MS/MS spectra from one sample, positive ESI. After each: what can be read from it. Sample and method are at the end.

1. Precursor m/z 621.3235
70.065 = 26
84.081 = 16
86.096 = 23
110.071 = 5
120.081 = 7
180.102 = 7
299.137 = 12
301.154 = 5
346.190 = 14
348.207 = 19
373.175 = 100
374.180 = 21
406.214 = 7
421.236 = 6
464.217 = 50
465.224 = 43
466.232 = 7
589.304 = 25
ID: Likely formula C34H44N4O7 ([M+H]+, ion C34H45N4O7+). Likely class: Tetrapyrroles and derivatives. Retention time: 204 s.
Annotated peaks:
m/z 70.065 C4H8N+
m/z 84.081 C5H10N+
m/z 86.096 C5H12N+
m/z 110.071 C5H8N3+
m/z 120.081 C8H10N+
m/z 180.102 C10H14NO2+
m/z 299.137 C17H19N2O3+
m/z 301.154 C17H21N2O3+
m/z 346.190 C22H24N3O+
m/z 348.207 C22H26N3O+
m/z 373.175 C20H25N2O5+
m/z 406.214 C24H28N3O3+
m/z 464.217 C26H30N3O5+
m/z 465.224 C28H33O6+
m/z 466.232 C26H32N3O5+
m/z 589.304 C33H41N4O6+
Candidates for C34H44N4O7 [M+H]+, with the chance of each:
CCC1=C(C)C(Cc2[nH]c(C=C3N=C(C=C4NC(=O)C(C)C4C(C)OC)C(C)=C3CCC(=O)O)c(CCC(=O)O)c2C)NC1=O (in silico): 11%
not listed: 89%

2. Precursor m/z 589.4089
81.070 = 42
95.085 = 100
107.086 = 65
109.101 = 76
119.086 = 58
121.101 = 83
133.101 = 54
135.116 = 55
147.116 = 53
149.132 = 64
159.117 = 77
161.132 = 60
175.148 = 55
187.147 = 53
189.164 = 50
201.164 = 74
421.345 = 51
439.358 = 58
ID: Ion formula C35H57O7+; adduct and structure open. Likely class: Prenol lipids. Retention time: 250 s.
Annotated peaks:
m/z 81.070 C6H9+
m/z 95.085 C7H11+
m/z 107.086 C8H11+
m/z 109.101 C8H13+
m/z 119.086 C9H11+
m/z 121.101 C9H13+
m/z 133.101 C10H13+
m/z 135.116 C10H15+
m/z 147.116 C11H15+
m/z 149.132 C11H17+
m/z 159.117 C12H15+
m/z 161.132 C12H17+
m/z 175.148 C13H19+
m/z 187.147 C14H19+
m/z 189.164 C14H21+
m/z 201.164 C15H21+
m/z 421.345 C30H45O+
m/z 439.358 C30H47O2+
Candidates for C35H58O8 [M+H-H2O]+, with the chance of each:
CC1(C)CC2C3=CCC4C5(C)CCC(O)C(C)(CO)C5CCC4(C)C3(C)CCC2(C)C(OC2OCC(O)C(O)C2O)C1O: 20%
not listed: 80%

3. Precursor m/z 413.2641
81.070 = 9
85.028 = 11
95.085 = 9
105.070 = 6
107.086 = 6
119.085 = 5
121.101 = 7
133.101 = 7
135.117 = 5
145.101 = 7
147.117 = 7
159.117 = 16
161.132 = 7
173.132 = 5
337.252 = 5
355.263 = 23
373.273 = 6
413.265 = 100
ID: Likely formula C24H38O4 ([M+Na]+, ion C24H38NaO4+). Retention time: 245 s.
Annotated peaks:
m/z 81.070 C6H9+
m/z 85.028 C4H5O2+
m/z 95.085 C7H11+
m/z 105.070 C8H9+
m/z 107.086 C8H11+
m/z 119.085 C9H11+
m/z 121.101 C9H13+
m/z 133.101 C10H13+
m/z 135.117 C10H15+
m/z 145.101 C11H13+
m/z 147.117 C11H15+
m/z 159.117 C12H15+
m/z 161.132 C12H17+
m/z 173.132 C13H17+
m/z 337.252 C24H33O+
m/z 355.263 C24H35O2+
m/z 413.265 precursor
Candidates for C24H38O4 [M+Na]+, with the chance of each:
Apocholic acid, CC(CCC(=O)O)C1CCC2=C3CCC4CC(O)CCC4(C)C3CC(O)C21C: 25%
6beta-Hydroxy-3-oxo-5beta-cholan-24-oic Acid, CC(CCC(=O)O)C1CCC2C3CC(O)C4CC(=O)CCC4(C)C3CCC12C: 6%
3a,7k-chenodeoxy-cholic-acid, CC(CCC(=O)O)C1CCC2C3C(=O)CC4CC(O)CCC4(C)C3CCC12C: 6%
not listed: 63%

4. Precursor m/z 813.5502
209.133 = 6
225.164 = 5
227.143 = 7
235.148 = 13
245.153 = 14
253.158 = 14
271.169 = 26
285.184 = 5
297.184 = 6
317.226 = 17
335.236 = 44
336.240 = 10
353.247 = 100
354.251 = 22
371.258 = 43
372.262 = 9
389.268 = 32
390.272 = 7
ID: Ion formula C48H77O10+; adduct and structure open. Likely class: Steroids and steroid derivatives. Retention time: 239 s.
Annotated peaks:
m/z 209.133 C16H17+
m/z 225.164 C17H21+
m/z 227.143 C16H19O+
m/z 235.148 C18H19+
m/z 245.153 C16H21O2+
m/z 253.158 C18H21O+
m/z 271.169 C18H23O2+
m/z 285.184 C19H25O2+
m/z 297.184 C20H25O2+
m/z 317.226 C24H29+
m/z 335.236 C24H31O+
m/z 353.247 C24H33O2+
m/z 371.258 C24H35O3+
m/z 389.268 C24H37O4+

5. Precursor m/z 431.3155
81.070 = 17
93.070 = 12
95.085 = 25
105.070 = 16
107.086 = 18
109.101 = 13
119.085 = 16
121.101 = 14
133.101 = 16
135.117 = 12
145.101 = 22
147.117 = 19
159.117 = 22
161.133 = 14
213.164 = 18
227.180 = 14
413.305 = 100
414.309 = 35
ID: CC(CCCC(CO)C(=O)O)C1CCC2C3C(O)CC4CC(O)CCC4(C)C3CC(O)C12C or a close isomer (C27H46O6, [M+H-2H2O]+). Likely class: Steroids and steroid derivatives. Retention time: 230 s.
Annotated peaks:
m/z 81.070 C6H9+
m/z 93.070 C7H9+
m/z 95.085 C7H11+
m/z 105.070 C8H9+
m/z 107.086 C8H11+
m/z 109.101 C8H13+
m/z 119.085 C9H11+
m/z 121.101 C9H13+
m/z 133.101 C10H13+
m/z 135.117 C10H15+
m/z 145.101 C11H13+
m/z 147.117 C11H15+
m/z 159.117 C12H15+
m/z 161.133 C12H17+
m/z 213.164 C16H21+
m/z 227.180 C17H23+
m/z 413.305 C27H41O3+
Candidates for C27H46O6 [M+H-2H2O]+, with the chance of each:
CC(CCCC(CO)C(=O)O)C1CCC2C3C(O)CC4CC(O)CCC4(C)C3CC(O)C12C: 32%
CC(CCC(O)C(C)C(=O)O)C1CCC2C3C(O)CC4CC(O)CCC4(C)C3CC(O)C12C: 7%
CC(CC(O)CC(C)C1CCC2C3C(O)CC4CC(O)CCC4(C)C3CC(O)C12C)C(=O)O: 4%
not listed: 57%

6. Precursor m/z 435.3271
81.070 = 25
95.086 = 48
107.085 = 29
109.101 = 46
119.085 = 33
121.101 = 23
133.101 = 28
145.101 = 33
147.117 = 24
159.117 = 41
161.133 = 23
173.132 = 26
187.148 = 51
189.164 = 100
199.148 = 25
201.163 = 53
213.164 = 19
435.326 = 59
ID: Ion formula C30H43O2+; adduct and structure open. Retention time: 277 s.
Annotated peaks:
m/z 81.070 C6H9+
m/z 95.086 C7H11+
m/z 107.085 C8H11+
m/z 109.101 C8H13+
m/z 119.085 C9H11+
m/z 121.101 C9H13+
m/z 133.101 C10H13+
m/z 145.101 C11H13+
m/z 147.117 C11H15+
m/z 159.117 C12H15+
m/z 161.133 C12H17+
m/z 173.132 C13H17+
m/z 187.148 C14H19+
m/z 189.164 C14H21+
m/z 199.148 C15H19+
m/z 201.163 C15H21+
m/z 213.164 C16H21+
m/z 435.326 precursor

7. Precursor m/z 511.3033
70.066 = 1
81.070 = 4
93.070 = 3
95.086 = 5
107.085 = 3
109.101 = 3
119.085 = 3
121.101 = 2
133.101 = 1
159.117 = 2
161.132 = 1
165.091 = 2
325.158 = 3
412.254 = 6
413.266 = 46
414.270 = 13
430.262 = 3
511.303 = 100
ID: Likely formula C29H44O6 ([M+Na]+, ion C29H44NaO6+). Retention time: 240 s.
Annotated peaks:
m/z 81.070 C6H9+
m/z 93.070 C7H9+
m/z 95.086 C7H11+
m/z 107.085 C8H11+
m/z 109.101 C8H13+
m/z 119.085 C9H11+
m/z 121.101 C9H13+
m/z 159.117 C12H15+
m/z 165.091 C10H13O2+
m/z 511.303 precursor

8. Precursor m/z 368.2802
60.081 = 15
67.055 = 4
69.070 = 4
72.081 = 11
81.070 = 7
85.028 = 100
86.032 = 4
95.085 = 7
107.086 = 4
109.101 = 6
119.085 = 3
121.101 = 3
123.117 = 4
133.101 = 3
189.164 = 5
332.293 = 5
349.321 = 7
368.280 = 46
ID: Ion formula C21H38NO4+; adduct and structure open. Likely class: Fatty Acyls. Retention time: 277 s.
Annotated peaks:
m/z 60.081 C3H10N+
m/z 67.055 C5H7+
m/z 69.070 C5H9+
m/z 72.081 C4H10N+
m/z 81.070 C6H9+
m/z 85.028 C4H5O2+
m/z 95.085 C7H11+
m/z 109.101 C8H13+
m/z 189.164 C14H21+
m/z 368.280 precursor

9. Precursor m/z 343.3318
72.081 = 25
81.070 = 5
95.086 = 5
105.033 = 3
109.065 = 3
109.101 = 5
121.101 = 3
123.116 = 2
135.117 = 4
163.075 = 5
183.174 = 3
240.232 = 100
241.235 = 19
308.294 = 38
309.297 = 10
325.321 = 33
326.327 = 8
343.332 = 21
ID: Likely formula C20H42N2O2 ([M+H]+, ion C20H43N2O2+). Likely class: Fatty Acyls. Retention time: 254 s.
Annotated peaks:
m/z 72.081 C4H10N+
m/z 81.070 C6H9+
m/z 95.086 C7H11+
m/z 109.101 C8H13+
m/z 135.117 C10H15+
m/z 240.232 C15H30NO+
m/z 308.294 C20H38NO+
m/z 325.321 C20H41N2O+
m/z 343.332 precursor
Candidates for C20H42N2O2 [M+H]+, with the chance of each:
CCCCCCCC(O)CCCCCCCC(=O)NCCCCN (in silico): 4%
CCCCCCCCC(O)CCCCCCC(=O)NCCCCN (in silico): 3%
CCCCCCCCCC(O)CCCCCC(=O)NCCCCN (in silico): 3%
NCCCCNC(=O)CCCCCCCCCCCCCCCO (in silico): 3%
not listed: 87%

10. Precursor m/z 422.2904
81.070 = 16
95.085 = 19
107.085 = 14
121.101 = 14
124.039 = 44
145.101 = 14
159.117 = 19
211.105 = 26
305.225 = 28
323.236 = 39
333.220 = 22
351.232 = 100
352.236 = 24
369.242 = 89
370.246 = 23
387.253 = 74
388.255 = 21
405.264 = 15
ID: Ion formula C24H40NO5+; adduct and structure open. Likely class: Steroids and steroid derivatives. Retention time: 228 s.
Annotated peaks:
m/z 81.070 C6H9+
m/z 95.085 C7H11+
m/z 107.085 C8H11+
m/z 121.101 C9H13+
m/z 145.101 C11H13+
m/z 159.117 C12H15+
m/z 305.225 C23H29+
m/z 323.236 C23H31O+
m/z 333.220 C24H29O+
m/z 351.232 C24H31O2+
m/z 369.242 C24H33O3+
m/z 387.253 C24H35O4+
m/z 405.264 C24H37O5+

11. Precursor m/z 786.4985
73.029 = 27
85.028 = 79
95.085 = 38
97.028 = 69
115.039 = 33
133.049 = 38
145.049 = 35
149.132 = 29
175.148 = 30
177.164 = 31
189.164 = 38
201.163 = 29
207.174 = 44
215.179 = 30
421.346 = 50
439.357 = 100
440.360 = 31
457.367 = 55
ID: Likely formula C41H68O13 ([M+NH4]+, ion C41H72NO13+). Likely class: Prenol lipids. Retention time: 249 s.
Annotated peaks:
m/z 73.029 C3H5O2+
m/z 85.028 C4H5O2+
m/z 95.085 C7H11+
m/z 97.028 C5H5O2+
m/z 115.039 C5H7O3+
m/z 133.049 C5H9O4+
m/z 145.049 C6H9O4+
m/z 149.132 C11H17+
m/z 175.148 C13H19+
m/z 177.164 C13H21+
m/z 189.164 C14H21+
m/z 201.163 C15H21+
m/z 207.174 C14H23O+
m/z 215.179 C16H23+
m/z 421.346 C30H45O+
m/z 439.357 C30H47O2+
m/z 457.367 C30H49O3+

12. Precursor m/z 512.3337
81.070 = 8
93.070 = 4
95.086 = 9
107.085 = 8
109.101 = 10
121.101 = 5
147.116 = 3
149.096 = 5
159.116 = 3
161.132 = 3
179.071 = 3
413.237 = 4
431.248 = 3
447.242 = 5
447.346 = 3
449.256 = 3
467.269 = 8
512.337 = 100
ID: Ion formula C29H47NNaO5+; adduct and structure open. This ion alone may not settle the call. Retention time: 272 s.
Annotated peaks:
m/z 81.070 C6H9+
m/z 93.070 C7H9+
m/z 95.086 C7H11+
m/z 107.085 C8H11+
m/z 109.101 C8H13+
m/z 121.101 C9H13+
m/z 147.116 C11H15+
m/z 149.096 C10H13O+
m/z 159.116 C12H15+
m/z 161.132 C12H17+
m/z 179.071 C10H11O3+
m/z 447.346 C28H47O4+
m/z 512.337 precursor

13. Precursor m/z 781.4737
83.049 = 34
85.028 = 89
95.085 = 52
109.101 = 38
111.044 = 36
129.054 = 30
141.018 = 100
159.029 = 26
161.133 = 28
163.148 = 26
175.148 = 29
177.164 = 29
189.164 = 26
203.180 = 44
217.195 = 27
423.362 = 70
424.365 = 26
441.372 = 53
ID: Likely formula C42H68O13 ([M+H]+, ion C42H69O13+). Retention time: 266 s.
Annotated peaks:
m/z 83.049 C5H7O+
m/z 85.028 C4H5O2+
m/z 95.085 C7H11+
m/z 109.101 C8H13+
m/z 111.044 C6H7O2+
m/z 129.054 C6H9O3+
m/z 141.018 C6H5O4+
m/z 159.029 C6H7O5+
m/z 161.133 C12H17+
m/z 163.148 C12H19+
m/z 175.148 C13H19+
m/z 177.164 C13H21+
m/z 189.164 C14H21+
m/z 203.180 C15H23+
m/z 217.195 C16H25+
m/z 423.362 C30H47O+
m/z 441.372 C30H49O2+

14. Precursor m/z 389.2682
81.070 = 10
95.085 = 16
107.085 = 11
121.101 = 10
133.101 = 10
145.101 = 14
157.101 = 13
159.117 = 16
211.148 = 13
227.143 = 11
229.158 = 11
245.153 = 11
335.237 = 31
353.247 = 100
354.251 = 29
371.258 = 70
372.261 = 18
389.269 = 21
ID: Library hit: 3alpha,6beta,7beta,12alpha-Tetrahydroxy-5beta-cholan-24-oic Acid; C24H40O6; [M+H-2H2O]+; CC(CCC(=O)O)C1CCC2C3C(O)C(O)C4CC(O)CCC4(C)C3CC(O)C12C. The isomer 1beta-Hydroxycholic acid (CC(CCC(=O)O)C1CCC2C3C(O)CC4CC(O)CC(O)C4(C)C3CC(O)C12C) fits about as well. Belongs to Lipids and lipid-like molecules / Steroids and steroid derivatives. Retention time: 227 s.
Annotated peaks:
m/z 95.085 C7H11+
m/z 107.085 C8H11+
m/z 133.101 C10H13+
m/z 145.101 C11H13+
m/z 157.101 C12H13+
m/z 159.117 C12H15+
m/z 211.148 C16H19+
m/z 227.143 C16H19O+
m/z 229.158 C16H21O+
m/z 245.153 C16H21O2+
m/z 335.237 C24H31O+
m/z 353.247 C24H33O2+
m/z 371.258 C24H35O3+
m/z 389.269 precursor

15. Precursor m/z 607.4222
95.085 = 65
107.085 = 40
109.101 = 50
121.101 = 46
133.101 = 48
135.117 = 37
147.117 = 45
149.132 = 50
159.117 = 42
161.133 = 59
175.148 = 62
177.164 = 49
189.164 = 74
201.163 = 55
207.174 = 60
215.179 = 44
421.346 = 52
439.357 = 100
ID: Likely formula C35H58O8 ([M+H]+, ion C35H59O8+). Likely class: Prenol lipids. Retention time: 269 s.
Annotated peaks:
m/z 95.085 C7H11+
m/z 107.085 C8H11+
m/z 109.101 C8H13+
m/z 121.101 C9H13+
m/z 133.101 C10H13+
m/z 135.117 C10H15+
m/z 147.117 C11H15+
m/z 149.132 C11H17+
m/z 159.117 C12H15+
m/z 161.133 C12H17+
m/z 175.148 C13H19+
m/z 177.164 C13H21+
m/z 189.164 C14H21+
m/z 201.163 C15H21+
m/z 207.174 C14H23O+
m/z 215.179 C16H23+
m/z 439.357 C30H47O2+
Candidates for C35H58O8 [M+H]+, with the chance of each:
CC1(C)CC2C3=CCC4C5(C)CCC(O)C(C)(CO)C5CCC4(C)C3(C)CCC2(C)C(OC2OCC(O)C(O)C2O)C1O: 13%
CC1(C)CC2C3=CCC4C5(C)CCC(O)C(C)(CO)C5CCC4(C)C3(C)CCC2(C)C(O)C1OC1OCC(O)C(O)C1O: 5%
not listed: 82%

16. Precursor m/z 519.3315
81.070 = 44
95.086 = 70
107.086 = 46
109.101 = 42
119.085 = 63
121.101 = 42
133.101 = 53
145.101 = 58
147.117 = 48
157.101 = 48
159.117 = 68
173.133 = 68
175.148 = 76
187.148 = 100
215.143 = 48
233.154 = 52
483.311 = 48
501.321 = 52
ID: Level 3: related to the [M+H]+ ion of 9-acetyl-17-hydroxy-10,14-dimethyl-20-oxahexacyclo[11.9.0.0<2,10>.0<4,9>.0<14, 19>.0<19,21>]docosane, CC(=O)C12CCCCC1CC1C3CC4OC45CC(O)CCC5(C)C3CCC12C, with +C5H8O4 (+132.0423 Da). Formula C30H46O7, [M+H]+. The link is tentative. Retention time: 229 s.
Annotated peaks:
m/z 81.070 C6H9+
m/z 95.086 C7H11+
m/z 107.086 C8H11+
m/z 109.101 C8H13+
m/z 119.085 C9H11+
m/z 121.101 C9H13+
m/z 133.101 C10H13+
m/z 145.101 C11H13+
m/z 147.117 C11H15+
m/z 157.101 C12H13+
m/z 159.117 C12H15+
m/z 173.133 C13H17+
m/z 175.148 C13H19+
m/z 187.148 C14H19+
m/z 483.311 C30H43O5+
m/z 501.321 C30H45O6+

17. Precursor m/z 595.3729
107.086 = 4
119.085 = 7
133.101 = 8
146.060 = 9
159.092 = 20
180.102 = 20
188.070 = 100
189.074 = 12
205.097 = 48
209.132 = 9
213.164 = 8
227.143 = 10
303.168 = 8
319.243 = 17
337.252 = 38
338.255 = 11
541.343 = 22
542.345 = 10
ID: C35H50N2O6, seen as [M+H]+. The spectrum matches Trp-CA, CC(CCC(=O)NC(Cc1c[nH]c2ccccc12)C(=O)O)C1CCC2C3C(O)CC4CC(O)CCC4(C)C3CC(O)C12C (MSI level 2). Retention time: 274 s.
Annotated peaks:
m/z 107.086 C8H11+
m/z 119.085 C9H11+
m/z 133.101 C10H13+
m/z 146.060 C9H8NO+
m/z 159.092 C10H11N2+ tryptophan immonium
m/z 188.070 C11H10NO2+ (*C(Cc1c[nH]c2ccccc12)C(=O)O)
m/z 205.097 C11H13N2O2+ (*NC(Cc1c[nH]c2ccccc12)C(=O)O)
m/z 209.132 C16H17+
m/z 213.164 C16H21+
m/z 227.143 C16H19O+
m/z 319.243 C24H31+
m/z 337.252 C24H33O+
m/z 541.343 C35H45N2O3+

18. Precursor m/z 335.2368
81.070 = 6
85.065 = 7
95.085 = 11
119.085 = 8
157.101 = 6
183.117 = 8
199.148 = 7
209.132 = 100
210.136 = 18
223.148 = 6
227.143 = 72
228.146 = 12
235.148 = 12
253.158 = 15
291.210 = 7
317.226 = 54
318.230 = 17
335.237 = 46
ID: Tentative composition C24H31O+. Retention time: 240 s.
Annotated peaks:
m/z 81.070 C6H9+
m/z 85.065 C5H9O+
m/z 95.085 C7H11+
m/z 119.085 C9H11+
m/z 157.101 C12H13+
m/z 183.117 C14H15+
m/z 199.148 C15H19+
m/z 209.132 C16H17+
m/z 223.148 C17H19+
m/z 227.143 C16H19O+
m/z 235.148 C18H19+
m/z 253.158 C18H21O+
m/z 291.210 C22H27+
m/z 317.226 C24H29+
m/z 335.237 precursor

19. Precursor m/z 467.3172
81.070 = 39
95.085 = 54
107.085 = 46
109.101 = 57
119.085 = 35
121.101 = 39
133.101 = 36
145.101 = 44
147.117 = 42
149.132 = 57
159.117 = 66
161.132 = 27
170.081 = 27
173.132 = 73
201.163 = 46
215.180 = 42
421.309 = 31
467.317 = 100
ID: Level 3: related to the [M+H-H2O]+ ion of enoxolone, CC1(C(=O)O)CCC2(C)CCC3(C)C(=CC(=O)C4C5(C)CCC(O)C(C)(C)C5CCC43C)C2C1, with +O -H2 (+13.9793 Da). That gives C30H43O4+. The formula is firmer than the structure. Retention time: 236 s.
Annotated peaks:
m/z 81.070 C6H9+
m/z 95.085 C7H11+
m/z 107.085 C8H11+
m/z 109.101 C8H13+
m/z 119.085 C9H11+
m/z 121.101 C9H13+
m/z 133.101 C10H13+
m/z 145.101 C11H13+
m/z 147.117 C11H15+
m/z 149.132 C11H17+
m/z 159.117 C12H15+
m/z 161.132 C12H17+
m/z 173.132 C13H17+
m/z 201.163 C15H21+
m/z 421.309 C29H41O2+
m/z 467.317 precursor

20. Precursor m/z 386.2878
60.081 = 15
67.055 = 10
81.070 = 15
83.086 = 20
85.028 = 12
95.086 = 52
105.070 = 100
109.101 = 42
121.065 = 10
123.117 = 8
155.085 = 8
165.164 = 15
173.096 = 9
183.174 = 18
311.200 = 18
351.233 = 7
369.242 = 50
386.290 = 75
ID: Ion formula C21H40NO5+; adduct and structure open. Retention time: 267 s.
Annotated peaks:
m/z 60.081 C3H10N+
m/z 67.055 C5H7+
m/z 81.070 C6H9+
m/z 83.086 C6H11+
m/z 85.028 C4H5O2+
m/z 95.086 C7H11+
m/z 105.070 C8H9+
m/z 109.101 C8H13+
m/z 121.065 C8H9O+
m/z 123.117 C9H15+
m/z 155.085 C12H11+
m/z 165.164 C12H21+
m/z 173.096 C12H13O+
m/z 183.174 C12H23O+
m/z 386.290 precursor

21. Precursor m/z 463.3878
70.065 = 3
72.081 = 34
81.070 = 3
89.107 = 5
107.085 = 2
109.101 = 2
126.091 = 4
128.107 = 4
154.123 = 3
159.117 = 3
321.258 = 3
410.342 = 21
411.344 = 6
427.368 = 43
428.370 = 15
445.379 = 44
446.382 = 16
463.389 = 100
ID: Likely formula C28H50N2O3 ([M+H]+, ion C28H51N2O3+). Likely class: Steroids and steroid derivatives. Retention time: 234 s.
Annotated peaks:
m/z 70.065 C4H8N+
m/z 72.081 C4H10N+
m/z 81.070 C6H9+
m/z 89.107 C4H13N2+
m/z 107.085 C8H11+
m/z 109.101 C8H13+
m/z 126.091 C7H12NO+
m/z 128.107 C7H14NO+
m/z 154.123 C9H16NO+
m/z 159.117 C12H15+
m/z 410.342 C28H44NO+
m/z 427.368 C28H47N2O+
m/z 445.379 C28H49N2O2+
m/z 463.389 precursor

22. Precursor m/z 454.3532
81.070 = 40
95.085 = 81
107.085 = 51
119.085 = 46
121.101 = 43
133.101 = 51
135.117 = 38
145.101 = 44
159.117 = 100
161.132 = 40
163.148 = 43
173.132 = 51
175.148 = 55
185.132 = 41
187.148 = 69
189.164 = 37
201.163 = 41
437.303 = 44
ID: Tentative composition C26H48NO5+. Retention time: 258 s.
Annotated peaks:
m/z 81.070 C6H9+
m/z 95.085 C7H11+
m/z 107.085 C8H11+
m/z 119.085 C9H11+
m/z 121.101 C9H13+
m/z 133.101 C10H13+
m/z 135.117 C10H15+
m/z 145.101 C11H13+
m/z 159.117 C12H15+
m/z 161.132 C12H17+
m/z 163.148 C12H19+
m/z 173.132 C13H17+
m/z 175.148 C13H19+
m/z 185.132 C14H17+
m/z 187.148 C14H19+
m/z 189.164 C14H21+
m/z 201.163 C15H21+
Candidates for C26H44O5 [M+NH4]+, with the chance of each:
CCC1C(O)C2C3CCC(C(C)CCC(=O)O)C3(C)CC(O)C2C2(C)CCC(O)CC12: 9%
CCOC(=O)CCC(C)C1CCC2C3C(O)C(O)C4CC(O)CCC4(C)C3CCC12C: 7%
not listed: 84%

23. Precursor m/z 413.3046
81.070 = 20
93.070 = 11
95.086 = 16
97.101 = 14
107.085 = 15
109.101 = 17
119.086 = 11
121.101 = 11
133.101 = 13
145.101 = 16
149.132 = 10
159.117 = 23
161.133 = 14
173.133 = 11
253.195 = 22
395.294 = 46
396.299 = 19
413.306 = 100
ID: Level 3: related to the [M+H-2H2O]+ ion of trihydroxycholestanoic acid, CC(CCCC(C)C1CCC2C3C(O)CC4CC(O)CCC4(C)C3CC(O)C12C)C(=O)O, with -H2 (-2.0157 Da). That gives C27H41O3+. The link is tentative. Retention time: 263 s.
Annotated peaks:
m/z 93.070 C7H9+
m/z 95.086 C7H11+
m/z 107.085 C8H11+
m/z 109.101 C8H13+
m/z 119.086 C9H11+
m/z 121.101 C9H13+
m/z 133.101 C10H13+
m/z 145.101 C11H13+
m/z 149.132 C11H17+
m/z 159.117 C12H15+
m/z 161.133 C12H17+
m/z 173.133 C13H17+
m/z 253.195 C19H25+
m/z 395.294 C27H39O2+
m/z 413.306 precursor

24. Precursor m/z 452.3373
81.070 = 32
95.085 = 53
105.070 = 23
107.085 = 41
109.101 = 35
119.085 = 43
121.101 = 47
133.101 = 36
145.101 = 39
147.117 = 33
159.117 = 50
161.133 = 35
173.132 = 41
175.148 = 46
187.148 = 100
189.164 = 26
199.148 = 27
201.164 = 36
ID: Ion formula C26H46NO5+; adduct and structure open. Retention time: 240 s.
Annotated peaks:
m/z 81.070 C6H9+
m/z 95.085 C7H11+
m/z 105.070 C8H9+
m/z 107.085 C8H11+
m/z 109.101 C8H13+
m/z 119.085 C9H11+
m/z 121.101 C9H13+
m/z 133.101 C10H13+
m/z 145.101 C11H13+
m/z 147.117 C11H15+
m/z 159.117 C12H15+
m/z 161.133 C12H17+
m/z 173.132 C13H17+
m/z 175.148 C13H19+
m/z 187.148 C14H19+
m/z 189.164 C14H21+
m/z 199.148 C15H19+
m/z 201.164 C15H21+

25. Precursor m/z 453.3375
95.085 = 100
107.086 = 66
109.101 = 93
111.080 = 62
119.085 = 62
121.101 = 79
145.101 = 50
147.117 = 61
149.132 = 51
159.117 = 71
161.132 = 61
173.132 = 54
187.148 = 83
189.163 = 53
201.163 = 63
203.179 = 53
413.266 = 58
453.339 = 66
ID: Ion formula C30H45O3+; adduct and structure open. Retention time: 275 s.
Annotated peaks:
m/z 95.085 C7H11+
m/z 107.086 C8H11+
m/z 109.101 C8H13+
m/z 111.080 C7H11O+
m/z 119.085 C9H11+
m/z 121.101 C9H13+
m/z 145.101 C11H13+
m/z 147.117 C11H15+
m/z 149.132 C11H17+
m/z 159.117 C12H15+
m/z 161.132 C12H17+
m/z 173.132 C13H17+
m/z 187.148 C14H19+
m/z 189.163 C14H21+
m/z 201.163 C15H21+
m/z 203.179 C15H23+
m/z 453.339 precursor

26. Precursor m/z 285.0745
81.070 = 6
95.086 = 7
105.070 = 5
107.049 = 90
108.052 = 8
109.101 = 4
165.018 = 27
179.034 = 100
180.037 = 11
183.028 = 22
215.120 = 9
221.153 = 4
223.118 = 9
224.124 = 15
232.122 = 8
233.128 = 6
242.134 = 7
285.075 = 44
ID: Ion formula C16H13O5+; adduct and structure open. Retention time: 212 s.
Annotated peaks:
m/z 105.070 C8H9+
m/z 107.049 C7H7O+
m/z 165.018 C8H5O4+
m/z 179.034 C9H7O4+
m/z 183.028 C8H7O5+
m/z 285.075 precursor
Candidates, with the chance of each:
O=C1c2ccc3c(c2OC1Cc1ccc(O)cc1)OCO3 as [M+H]+: 7%
O=C1c2c(cc(O)c(O)c2O)OCC1Cc1ccc(O)cc1 as [M+H-H2O]+: 4%
not listed: 89%

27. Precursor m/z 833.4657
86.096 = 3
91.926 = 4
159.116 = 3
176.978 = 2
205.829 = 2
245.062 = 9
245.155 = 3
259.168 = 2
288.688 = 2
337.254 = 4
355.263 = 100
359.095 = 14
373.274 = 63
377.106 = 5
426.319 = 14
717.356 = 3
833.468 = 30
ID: Likely formula C43H70O14 ([M+Na]+, ion C43H70NaO14+). Likely class: Prenol lipids. This ion alone may not settle the call. Retention time: 263 s.
Annotated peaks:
m/z 245.062 C8H14NaO7+
m/z 337.254 C24H33O+
m/z 355.263 C24H35O2+
m/z 373.274 C24H37O3+
m/z 833.468 precursor

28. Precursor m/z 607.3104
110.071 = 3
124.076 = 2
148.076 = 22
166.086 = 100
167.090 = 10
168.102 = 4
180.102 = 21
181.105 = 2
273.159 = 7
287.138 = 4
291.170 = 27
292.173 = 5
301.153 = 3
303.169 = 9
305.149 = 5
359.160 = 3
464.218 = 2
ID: Ion formula C33H43N4O7+; adduct and structure open. Likely class: Tetrapyrroles and derivatives. Retention time: 229 s.
Annotated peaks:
m/z 148.076 C9H10NO+
m/z 166.086 C9H12NO2+
m/z 168.102 C9H14NO2+
m/z 180.102 C10H14NO2+
m/z 273.159 C16H21N2O2+
m/z 287.138 C16H19N2O3+
m/z 291.170 C16H23N2O3+
m/z 303.169 C17H23N2O3+
m/z 305.149 C16H21N2O4+

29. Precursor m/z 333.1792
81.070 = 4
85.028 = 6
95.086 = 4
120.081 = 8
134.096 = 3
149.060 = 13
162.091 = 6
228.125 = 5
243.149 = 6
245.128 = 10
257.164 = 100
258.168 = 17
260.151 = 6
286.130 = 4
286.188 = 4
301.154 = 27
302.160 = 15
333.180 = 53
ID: Likely formula C18H24N2O4 ([M+H]+, ion C18H25N2O4+). Retention time: 200 s.
Annotated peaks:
m/z 85.028 C4H5O2+
m/z 95.086 C7H11+
m/z 120.081 C8H10N+
m/z 149.060 C9H9O2+
m/z 162.091 C10H12NO+
m/z 243.149 C15H19N2O+
m/z 245.128 C14H17N2O2+
m/z 257.164 C16H21N2O+
m/z 301.154 C17H21N2O3+
m/z 302.160 C17H22N2O3+•
m/z 333.180 precursor

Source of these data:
Organism: Mus musculus
Mass spectrometer: Q Exactive
This injection: method: C18 UHPLC, Q Exactive, positive mode; material: feces; strain: C57BL/6N
Study: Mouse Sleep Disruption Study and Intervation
